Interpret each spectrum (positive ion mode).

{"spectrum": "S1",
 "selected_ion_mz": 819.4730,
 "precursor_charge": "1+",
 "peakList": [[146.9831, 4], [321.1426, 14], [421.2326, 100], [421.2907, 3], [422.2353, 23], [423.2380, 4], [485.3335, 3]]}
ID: Ion formula C36H78NaO14P2+; adduct and structure open. Likely class: Organic phosphoric acids and derivatives. Elutes at 340 s.

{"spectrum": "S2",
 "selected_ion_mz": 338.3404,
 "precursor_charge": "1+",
 "peakList": [[95.0863, 3, "C7H11+"], [109.1006, 2, "C8H13+"], [114.0929, 5, "C6H12NO+"], [121.1016, 2, "C9H13+"], [125.0950, 3, "C8H13O+"], [128.1070, 3, "C7H14NO+"], [135.1173, 2, "C10H15+"], [139.1476, 3, "C10H19+ (C12H25NO lost)"], [142.1238, 2, "C8H16NO+ (C14H28 lost)"], [149.1302, 3], [153.1278, 2, "C10H17O+ (C12H27N lost)"], [156.1421, 2], [163.1498, 2, "C12H19+ (C10H25NO lost)"], [170.1532, 2, "C10H20NO+ (C12H24 lost)"], [198.1848, 2, "C12H24NO+ (C10H20 lost)"], [209.1916, 2, "C14H25O+ (C8H19N lost)"], [219.2117, 2], [240.2279, 2], [254.2522, 2], [254.2840, 2, "C17H36N+ (C5H8O lost)"], [268.2663, 2, "C17H34NO+ (C5H10 lost)"], [282.2794, 4, "C18H36NO+ (C4H8 lost)"], [296.2996, 3], [303.3049, 9, "C22H39+ (H2O + NH3 lost)"], [304.3108, 3], [321.3151, 20, "C22H41O+ (NH3 lost)"], [322.3209, 4], [338.3425, 100, "precursor"]]}
ID: [M+H]+ of FA 22:1 amide, C22H43NO. Elutes at 598 s.

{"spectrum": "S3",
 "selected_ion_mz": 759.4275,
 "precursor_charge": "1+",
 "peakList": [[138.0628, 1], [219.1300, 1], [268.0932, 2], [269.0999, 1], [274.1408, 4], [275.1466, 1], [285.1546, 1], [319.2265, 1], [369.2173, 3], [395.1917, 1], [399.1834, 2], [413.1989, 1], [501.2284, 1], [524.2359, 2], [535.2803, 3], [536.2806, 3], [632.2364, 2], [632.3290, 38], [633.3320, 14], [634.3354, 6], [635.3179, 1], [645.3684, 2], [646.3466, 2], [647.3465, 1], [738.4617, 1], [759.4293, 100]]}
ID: Ion C41H60N4NaO8+, likely [M+Na]+ of C41H60N4O8; structure open. Likely class: Peptidomimetics. Elutes at 380 s.
Chance of each structure for C41H60N4O8 [M+Na]+: Tiahuramide A, C#CCCCC1OC(=O)C(C(C)CC)N(C)C(=O)C2CCCN2C(=O)C(Cc2ccccc2)OC(=O)C(C(C)C)N(C)C(=O)C(C(C)C)N=C(O)C1C (0.30); hantupeptin A, C#CCCCC1OC(=O)C(C(C)C)N(C)C(=O)C2CCCN2C(=O)C(Cc2ccccc2)OC(=O)C(C(C)CC)N(C)C(=O)C(C(C)C)NC(=O)C1C (0.15); Antanapeptin A, C#CCCCC1OC(=O)C(C(C)CC)N(C)C(=O)C2CCCN2C(=O)C(C(C)C)OC(=O)C(Cc2ccccc2)N(C)C(=O)C(C(C)C)NC(=O)C1C (0.05); other (0.50)

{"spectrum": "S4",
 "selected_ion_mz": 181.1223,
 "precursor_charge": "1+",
 "peakList": [[85.8641, 2], [93.0738, 1], [95.0861, 1, "C7H11+ (C4H6O2 lost)"], [95.1017, 2], [97.9683, 2], [101.0047, 5], [105.0695, 1, "C8H9+ (C3H8O2 lost)"], [107.0843, 2, "C8H11+ (C3H6O2 lost)"], [111.0421, 2, "C6H7O2+ (C5H10 lost)"], [116.0383, 1], [119.0849, 4, "C9H11+ (C2H6O2 lost)"], [121.1009, 2, "C9H13+ (C2H4O2 lost)"], [123.0848, 2], [128.9417, 1], [135.1158, 14, "C10H15+ (CH2O2 lost)"], [135.9639, 2], [139.0742, 3, "C8H11O2+ (C3H6 lost)"], [140.0295, 2], [141.9389, 2], [145.1024, 4, "C11H13+ (2 H2O lost)"], [161.0464, 2], [163.0758, 2], [163.1106, 18, "C11H15O+ (H2O lost)"], [164.1155, 2], [167.9173, 2], [169.9868, 1], [171.0914, 2], [181.1223, 100, "precursor"]]}
ID: Ion formula C11H17O2+; adduct and structure open. Elutes at 191 s.
Chance of each structure for C11H16O2 [M+H]+: Dihydroactinidiolide, CC1(C)CCCC2(C)OC(=O)C=C12 (0.30); 3-hydroxy-3,7-dimethyl-2,3a,4,7a-tetrahydro-1H-inden-5-one, CC1=CC(=O)CC2C1CCC2(C)O (0.08); 4-[(Z)-hex-1-enyl]-2-methyl-2H-furan-5-one, CCCCC=CC1=CC(C)OC1=O (0.07); 6-methyl-3-methylidene-1-oxaspiro[4.5]decan-2-one, C=C1CC2(CCCCC2C)OC1=O (0.04); other (0.51)

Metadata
Organism: Cyanobacteria
Mass spectrometer: maXis
Preparation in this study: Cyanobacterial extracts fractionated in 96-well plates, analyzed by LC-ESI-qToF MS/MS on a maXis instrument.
Method: LC-ESI-qToF MS/MS, maXis
Data set: Cyanobacteria
Accession: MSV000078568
